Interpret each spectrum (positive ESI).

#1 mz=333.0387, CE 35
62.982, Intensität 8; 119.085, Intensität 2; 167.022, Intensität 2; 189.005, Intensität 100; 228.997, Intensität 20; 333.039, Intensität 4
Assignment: Best formula C11H12N2O8S as [M+H]+; not identified further. Elutes at 651 s.
Peak assignments: 228.997: C8H5O8+ loss of C3H8N2S; 333.039: C11H13N2O8S+ (precursor)

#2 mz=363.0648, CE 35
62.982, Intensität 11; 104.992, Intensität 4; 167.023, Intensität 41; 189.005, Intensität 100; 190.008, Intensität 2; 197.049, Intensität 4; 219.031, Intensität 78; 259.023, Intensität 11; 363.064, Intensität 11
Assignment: No confident match or formula. Elutes at 651 s.

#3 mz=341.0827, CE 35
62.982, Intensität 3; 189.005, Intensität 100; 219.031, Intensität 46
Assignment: Not annotated. Elutes at 651 s.

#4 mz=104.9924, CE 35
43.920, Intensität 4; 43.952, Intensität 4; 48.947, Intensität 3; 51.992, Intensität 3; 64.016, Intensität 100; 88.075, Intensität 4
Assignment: No confident match or formula. Elutes at 652 s.

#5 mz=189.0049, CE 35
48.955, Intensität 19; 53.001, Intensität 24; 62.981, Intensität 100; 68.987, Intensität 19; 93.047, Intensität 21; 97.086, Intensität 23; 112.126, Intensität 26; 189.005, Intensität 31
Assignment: Not annotated. Elutes at 652 s.

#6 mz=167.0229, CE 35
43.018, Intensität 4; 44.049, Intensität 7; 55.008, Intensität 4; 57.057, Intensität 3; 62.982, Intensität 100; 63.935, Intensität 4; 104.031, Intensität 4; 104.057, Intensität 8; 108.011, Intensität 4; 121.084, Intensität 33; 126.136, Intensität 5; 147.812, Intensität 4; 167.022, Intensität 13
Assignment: No annotation. Elutes at 653 s.

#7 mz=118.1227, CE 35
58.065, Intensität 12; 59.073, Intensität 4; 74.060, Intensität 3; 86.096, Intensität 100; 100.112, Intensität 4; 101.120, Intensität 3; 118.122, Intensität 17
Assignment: Composition C6H16NO+; not identified further. Elutes at 653 s.
Peak assignments: 58.065: C3H8N+ loss of C3H8O; 86.096: C5H12N+ loss of CH4O; 118.122: C6H16NO+ (precursor)

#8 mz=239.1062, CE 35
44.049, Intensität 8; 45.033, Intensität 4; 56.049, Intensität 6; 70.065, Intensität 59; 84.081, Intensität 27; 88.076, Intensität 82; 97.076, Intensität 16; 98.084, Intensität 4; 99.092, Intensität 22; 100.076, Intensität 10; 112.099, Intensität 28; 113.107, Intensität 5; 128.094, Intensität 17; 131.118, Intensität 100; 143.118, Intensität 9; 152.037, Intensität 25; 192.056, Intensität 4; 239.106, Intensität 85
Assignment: 4-(2-Hydroxyethyl)-1-piperazineethanesulfonic acid, C8H18N2O4S, [M+H]+, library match (level 2). SMILES O=S(=O)(O)CCN1CCN(CCO)CC1. Elutes at 654 s.
Peak assignments: 44.049: C2H6N+ loss of C6H13NO4S; 45.033: C2H5O+ loss of C6H14N2O3S; 70.065: C4H8N+ loss of C4H11NO4S; 84.081: C5H10N+ loss of C3H9NO4S; 88.076: C4H10NO+ loss of C4H9NO3S; 97.076: C5H9N2+ loss of C3H10O4S; 99.092: C5H11N2+ loss of C3H8O4S; 100.076: C5H10NO+ loss of C3H9NO3S; 131.118: C6H15N2O+ (piece *N1CCN(CCO)CC1); 143.118: C7H15N2O+ (piece *CN1CCN(CCO)CC1); 152.037: C4H10NO3S+ loss of C4H9NO; 239.106: C8H19N2O4S+ (precursor)

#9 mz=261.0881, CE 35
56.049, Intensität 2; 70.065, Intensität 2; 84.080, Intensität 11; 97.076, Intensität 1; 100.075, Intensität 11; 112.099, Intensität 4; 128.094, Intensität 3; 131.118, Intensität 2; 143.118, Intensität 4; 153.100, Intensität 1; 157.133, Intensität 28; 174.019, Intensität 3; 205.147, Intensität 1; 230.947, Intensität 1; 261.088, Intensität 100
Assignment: Best structure, with high confidence: 4-(2-Hydroxyethyl)-1-piperazineethanesulfonic acid, O=S(=O)(O)CCN1CCN(CCO)CC1 (C8H18N2O4S, [M+Na]+). Class: Diazinanes. Elutes at 654 s.
Chance of each structure for C8H18N2O4S [M+Na]+: 98% 4-(2-Hydroxyethyl)-1-piperazineethanesulfonic acid, O=S(=O)(O)CCN1CCN(CCO)CC1; 2% not listed
Peak assignments: 56.049: C3H6N+; 70.065: C4H8N+ loss of C4H10NNaO4S; 84.080: C5H10N+ loss of C3H8NNaO4S; 97.076: C5H9N2+ loss of C3H9NaO4S; 100.075: C5H10NO+ loss of C3H8NNaO3S; 131.118: C6H15N2O+ (piece *N1CCN(CCO)CC1); 143.118: C7H15N2O+ (piece *CN1CCN(CCO)CC1); 157.133: C8H17N2O+ (piece *CCN1CCN(CCO)CC1); 174.019: C4H9NNaO3S+ loss of C4H9NO; 261.088: C8H18N2NaO4S+ (precursor)

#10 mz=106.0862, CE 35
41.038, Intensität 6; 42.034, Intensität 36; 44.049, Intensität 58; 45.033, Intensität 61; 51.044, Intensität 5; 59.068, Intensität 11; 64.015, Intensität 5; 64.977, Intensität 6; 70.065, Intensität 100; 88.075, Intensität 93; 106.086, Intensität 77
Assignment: Diethanolamine, C4H11NO2, [M+H]+, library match (level 2). SMILES OCCNCCO. Elutes at 654 s.
Peak assignments: 41.038: C3H5+ loss of CH7NO2; 42.034: C2H4N+ loss of C2H8O2; 44.049: C2H6N+ loss of C2H6O2; 45.033: C2H5O+ loss of C2H7NO; 70.065: C4H8N+ loss of 2 H2O; 88.075: C4H10NO+ loss of H2O; 106.086: C4H12NO2+ (precursor)

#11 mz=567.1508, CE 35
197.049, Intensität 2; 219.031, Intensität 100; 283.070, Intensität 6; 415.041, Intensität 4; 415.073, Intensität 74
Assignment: Not annotated. Elutes at 654 s.

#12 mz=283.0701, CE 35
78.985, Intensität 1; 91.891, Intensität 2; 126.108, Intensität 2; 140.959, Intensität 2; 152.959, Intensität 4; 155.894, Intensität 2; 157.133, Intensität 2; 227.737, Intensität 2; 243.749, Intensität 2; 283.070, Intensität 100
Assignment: Unknown. Elutes at 654 s.

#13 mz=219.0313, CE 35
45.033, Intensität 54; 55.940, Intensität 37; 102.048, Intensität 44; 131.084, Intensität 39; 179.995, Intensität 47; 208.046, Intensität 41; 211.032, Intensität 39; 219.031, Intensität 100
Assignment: Not annotated. Elutes at 655 s.

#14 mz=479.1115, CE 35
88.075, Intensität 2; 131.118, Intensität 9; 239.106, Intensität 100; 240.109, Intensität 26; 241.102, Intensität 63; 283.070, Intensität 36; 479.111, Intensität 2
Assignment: Unassigned. Elutes at 655 s.

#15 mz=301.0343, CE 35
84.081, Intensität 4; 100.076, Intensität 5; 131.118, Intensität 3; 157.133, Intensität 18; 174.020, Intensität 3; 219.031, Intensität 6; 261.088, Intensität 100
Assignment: No annotation. Elutes at 655 s.

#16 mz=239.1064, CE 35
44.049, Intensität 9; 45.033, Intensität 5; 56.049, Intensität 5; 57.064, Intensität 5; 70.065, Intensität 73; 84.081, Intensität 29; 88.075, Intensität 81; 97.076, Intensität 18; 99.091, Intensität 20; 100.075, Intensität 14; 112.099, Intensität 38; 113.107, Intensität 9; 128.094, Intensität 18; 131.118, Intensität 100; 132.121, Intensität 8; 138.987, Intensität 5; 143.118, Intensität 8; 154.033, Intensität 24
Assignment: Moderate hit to 4-(2-Hydroxyethyl)-1-piperazineethanesulfonic acid, O=S(=O)(O)CCN1CCN(CCO)CC1; C8H18N2O4S as [M+H]+. The formula is firmer than the structure. May be an in-source fragment of scan 14. Elutes at 656 s.
Peak assignments: 44.049: C2H6N+ loss of C6H13NO4S; 45.033: C2H5O+ loss of C6H14N2O3S; 70.065: C4H8N+ loss of C4H11NO4S; 84.081: C5H10N+ loss of C3H9NO4S; 88.075: C4H10NO+ loss of C4H9NO3S; 97.076: C5H9N2+ loss of C3H10O4S; 99.091: C5H11N2+ loss of C3H8O4S; 100.075: C5H10NO+ loss of C3H9NO3S; 131.118: C6H15N2O+ loss of C2H4O3S; 143.118: C7H15N2O+ loss of CH4O3S

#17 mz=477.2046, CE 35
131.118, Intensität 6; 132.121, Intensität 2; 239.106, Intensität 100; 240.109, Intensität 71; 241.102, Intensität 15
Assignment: Composition C16H37N4O8S2+; not identified further. Elutes at 656 s.
Peak assignments: 131.118: C6H15N2O+; 240.109: C9H22NO2S2+; 241.102: C7H17N2O7+

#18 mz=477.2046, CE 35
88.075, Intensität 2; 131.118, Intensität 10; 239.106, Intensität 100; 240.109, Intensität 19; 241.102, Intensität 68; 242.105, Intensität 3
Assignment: Composition C16H37N4O8S2+; not identified further. Class: Diazinanes. Elutes at 657 s.
Peak assignments: 131.118: C6H15N2O+; 241.102: C7H17N2O7+

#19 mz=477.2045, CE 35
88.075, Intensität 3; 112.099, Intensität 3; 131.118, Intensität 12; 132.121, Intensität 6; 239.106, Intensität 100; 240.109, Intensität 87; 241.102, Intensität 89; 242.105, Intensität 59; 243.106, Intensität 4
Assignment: Composition C16H37N4O8S2+; not identified further. Class: Diazinanes. Elutes at 658 s.
Peak assignments: 131.118: C6H15N2O+; 240.109: C9H22NO2S2+; 241.102: C7H17N2O7+; 242.105: C8H20NO5S+

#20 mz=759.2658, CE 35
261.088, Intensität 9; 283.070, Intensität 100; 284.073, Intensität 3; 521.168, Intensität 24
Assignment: No confident match or formula. Elutes at 658 s.

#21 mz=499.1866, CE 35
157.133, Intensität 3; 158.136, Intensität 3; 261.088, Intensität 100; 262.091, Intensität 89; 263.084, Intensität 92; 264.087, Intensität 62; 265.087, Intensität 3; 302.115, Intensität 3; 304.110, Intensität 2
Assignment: Composition C16H36N4NaO8S2+; not identified further. This ion alone may not settle the call. Elutes at 658 s.

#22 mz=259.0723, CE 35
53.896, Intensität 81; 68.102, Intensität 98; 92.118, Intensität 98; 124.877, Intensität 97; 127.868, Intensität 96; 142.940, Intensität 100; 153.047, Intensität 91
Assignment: Unknown. Elutes at 658 s.

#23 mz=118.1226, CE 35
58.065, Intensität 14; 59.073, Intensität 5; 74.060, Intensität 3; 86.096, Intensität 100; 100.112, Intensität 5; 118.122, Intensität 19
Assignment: Composition C6H16NO+; not identified further. Elutes at 659 s.
Peak assignments: 58.065: C3H8N+ loss of C3H8O; 86.096: C5H12N+ loss of CH4O; 100.112: C6H14N+ loss of H2O; 118.122: C6H16NO+ (precursor)

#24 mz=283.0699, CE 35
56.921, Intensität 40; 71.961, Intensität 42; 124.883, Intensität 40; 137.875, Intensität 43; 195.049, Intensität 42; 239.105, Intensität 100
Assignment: No annotation. Elutes at 659 s.

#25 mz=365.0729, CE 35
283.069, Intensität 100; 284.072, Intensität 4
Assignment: Unknown. Elutes at 660 s.

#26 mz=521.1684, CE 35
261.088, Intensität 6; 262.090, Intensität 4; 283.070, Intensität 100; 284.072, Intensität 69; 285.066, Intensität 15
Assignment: Unknown. Elutes at 660 s.

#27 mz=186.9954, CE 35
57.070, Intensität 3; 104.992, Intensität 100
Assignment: No annotation. Elutes at 662 s.

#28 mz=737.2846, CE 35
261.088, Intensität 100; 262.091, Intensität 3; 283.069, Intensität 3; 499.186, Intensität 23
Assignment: No confident match or formula. Elutes at 662 s.

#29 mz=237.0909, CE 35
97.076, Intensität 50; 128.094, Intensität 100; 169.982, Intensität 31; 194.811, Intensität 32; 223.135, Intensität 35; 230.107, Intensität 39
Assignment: Not annotated. Elutes at 662 s.

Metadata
Organism: Homo sapiens
Mass spectrometer: Thermo Orbitrap Fusion Lumos Tribrid
Treatment: rapamycin (mTOR inhibitor)
Health: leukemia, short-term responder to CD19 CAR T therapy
Material: CAR-T cells
Method: HILIC positive mode
Sample metadata: outcome: Short term responders
Project: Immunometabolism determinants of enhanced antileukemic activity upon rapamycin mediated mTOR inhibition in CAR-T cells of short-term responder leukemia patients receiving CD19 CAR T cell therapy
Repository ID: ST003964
